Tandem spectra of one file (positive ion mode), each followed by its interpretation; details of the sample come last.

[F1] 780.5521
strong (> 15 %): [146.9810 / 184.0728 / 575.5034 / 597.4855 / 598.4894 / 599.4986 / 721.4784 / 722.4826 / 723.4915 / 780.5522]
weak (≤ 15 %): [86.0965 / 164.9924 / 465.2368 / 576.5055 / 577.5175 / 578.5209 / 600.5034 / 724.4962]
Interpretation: The ion is C42H80NNaO8P+. Class: Glycerophospholipids. RT = 10.8 min.
Fragment ions: m/z 86.0965 C5H12N+ | m/z 146.9810 C2H5NaO4P+ | m/z 164.9924 C2H7NaO5P+ | m/z 465.2368 C23H39NaO6P+ | m/z 575.5034 C37H67O4+ | m/z 721.4784 C39H71NaO8P+ (loss of C3H9N) | m/z 723.4915 C39H73NaO8P+ (loss of C3H7N) | m/z 780.5522 C42H80NNaO8P+ precursor

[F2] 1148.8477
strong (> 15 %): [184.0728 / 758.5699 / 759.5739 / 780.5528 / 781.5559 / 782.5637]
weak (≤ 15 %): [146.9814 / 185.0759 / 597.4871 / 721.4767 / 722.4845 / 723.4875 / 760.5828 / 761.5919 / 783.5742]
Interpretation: Unassigned. RT = 11.1 min

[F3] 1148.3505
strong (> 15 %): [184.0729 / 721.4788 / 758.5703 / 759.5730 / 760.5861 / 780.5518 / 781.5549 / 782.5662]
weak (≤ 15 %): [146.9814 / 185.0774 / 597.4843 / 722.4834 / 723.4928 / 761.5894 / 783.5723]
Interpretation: Not annotated. RT = 11.2 min

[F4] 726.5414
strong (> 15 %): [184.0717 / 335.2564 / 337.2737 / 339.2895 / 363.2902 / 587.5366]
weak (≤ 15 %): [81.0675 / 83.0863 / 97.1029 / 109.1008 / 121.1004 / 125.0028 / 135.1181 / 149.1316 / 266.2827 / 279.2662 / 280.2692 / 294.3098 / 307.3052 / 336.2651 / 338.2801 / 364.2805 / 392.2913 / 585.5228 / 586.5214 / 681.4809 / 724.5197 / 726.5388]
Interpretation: The ion is C41H77NO7P+. Class: Glycerophospholipids. RT = 11.2 min.
Fragment ions: m/z 83.0863 C6H11+ | m/z 109.1008 C8H13+ | m/z 121.1004 C9H13+ | m/z 149.1316 C11H17+ | m/z 266.2827 C18H36N+ | m/z 279.2662 C19H35O+ | m/z 335.2564 C21H35O3+ | m/z 336.2651 C17H39NO3P+ | m/z 337.2737 C21H37O3+ | m/z 338.2801 C17H41NO3P+ | m/z 339.2895 C21H39O3+ | m/z 392.2913 C20H43NO4P+ | m/z 585.5228 C39H69O3+ | m/z 587.5366 C39H71O3+ | m/z 681.4809 C39H70O7P+ (loss of C2H7N) | m/z 726.5388 C41H77NO7P+ precursor

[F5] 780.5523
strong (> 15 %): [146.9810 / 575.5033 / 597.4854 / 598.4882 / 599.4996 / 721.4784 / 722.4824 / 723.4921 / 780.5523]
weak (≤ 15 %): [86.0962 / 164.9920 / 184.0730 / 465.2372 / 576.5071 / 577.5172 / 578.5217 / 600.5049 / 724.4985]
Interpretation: The ion is C42H80NNaO8P+. Class: Glycerophospholipids. RT = 11.3 min.
Fragment ions: m/z 86.0962 C5H12N+ | m/z 146.9810 C2H5NaO4P+ | m/z 164.9920 C2H7NaO5P+ | m/z 465.2372 C23H39NaO6P+ | m/z 575.5033 C37H67O4+ | m/z 721.4784 C39H71NaO8P+ (loss of C3H9N) | m/z 723.4921 C39H73NaO8P+ (loss of C3H7N) | m/z 780.5523 C42H80NNaO8P+ precursor

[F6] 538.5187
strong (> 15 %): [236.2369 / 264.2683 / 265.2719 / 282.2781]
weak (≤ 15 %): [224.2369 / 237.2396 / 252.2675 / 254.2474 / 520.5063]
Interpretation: ceramide; Cer 34:1;O2; C34H67NO3; [M+H]+. RT = 11.4 min.
Fragment ions: m/z 224.2369 C15H30N+ | m/z 236.2369 C16H30N+ | m/z 252.2675 C17H34N+ | m/z 254.2474 C16H32NO+ | m/z 264.2683 C18H34N+ | m/z 282.2781 C18H36NO+ | m/z 520.5063 C34H66NO2+ (loss of H2O)

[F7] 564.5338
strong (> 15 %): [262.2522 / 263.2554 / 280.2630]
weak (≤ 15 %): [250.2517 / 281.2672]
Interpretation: Likely formula C36H69NO3 ([M+H]+, ion C36H70NO3+). Class: Sphingolipids. RT = 11.4 min.
Fragment ions: m/z 250.2517 C17H32N+ | m/z 262.2522 C18H32N+ | m/z 280.2630 C18H34NO+

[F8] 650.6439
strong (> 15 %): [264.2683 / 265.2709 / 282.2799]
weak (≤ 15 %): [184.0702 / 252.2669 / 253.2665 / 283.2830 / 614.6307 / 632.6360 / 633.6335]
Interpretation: ceramide; Cer 18:1;O2/24:0; C42H83NO3; [M+H]+. Double-bond positions are not determined. RT = 11.5 min.
Fragment ions: m/z 252.2669 C17H34N+ | m/z 264.2683 C18H34N+

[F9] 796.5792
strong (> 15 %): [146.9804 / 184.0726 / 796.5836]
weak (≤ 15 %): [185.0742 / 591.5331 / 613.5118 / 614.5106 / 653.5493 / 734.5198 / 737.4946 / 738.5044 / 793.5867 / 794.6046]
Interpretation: Best ion formula, uncertain: C45H83NO8P+. RT = 11.6 min.
Fragment ions: m/z 591.5331 C38H71O4+ | m/z 614.5106 C39H68NO4+ | m/z 738.5044 C41H73NO8P+ (loss of C4H10) | m/z 796.5836 C45H83NO8P+ precursor

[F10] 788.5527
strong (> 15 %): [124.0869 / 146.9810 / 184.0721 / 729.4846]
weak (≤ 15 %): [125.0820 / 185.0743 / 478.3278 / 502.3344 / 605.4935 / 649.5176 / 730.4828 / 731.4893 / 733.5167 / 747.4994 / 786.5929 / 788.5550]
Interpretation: The ion is C44H80NNaO7P+. Class: Glycerophospholipids. Another ion of the same compound would help confirm this. RT = 11.8 min.
Fragment ions: m/z 146.9810 C2H5NaO4P+ | m/z 605.4935 C41H65O3+ | m/z 733.5167 C43H74O7P+ (loss of CH6NNa) | m/z 788.5550 C44H80NNaO7P+ precursor

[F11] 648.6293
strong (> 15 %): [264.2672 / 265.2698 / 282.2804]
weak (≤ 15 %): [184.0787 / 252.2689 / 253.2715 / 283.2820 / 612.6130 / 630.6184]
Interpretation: Lipid: Cer 18:1;O2/24:1 (C42H81NO3, [M+H]+). Double-bond positions are not determined. RT = 11.8 min.
Fragment ions: m/z 252.2689 C17H34N+ | m/z 264.2672 C18H34N+ | m/z 630.6184 C42H80NO2+ (loss of H2O)

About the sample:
Source given for the study: food metagenome
Mass spectrometer: maXis
Preparation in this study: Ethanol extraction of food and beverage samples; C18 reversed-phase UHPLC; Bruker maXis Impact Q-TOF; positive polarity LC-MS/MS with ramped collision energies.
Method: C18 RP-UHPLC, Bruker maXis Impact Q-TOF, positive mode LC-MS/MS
Extract: ethanol
Material: food and beverage
Project: Global Foodomics dataset 3500
MassIVE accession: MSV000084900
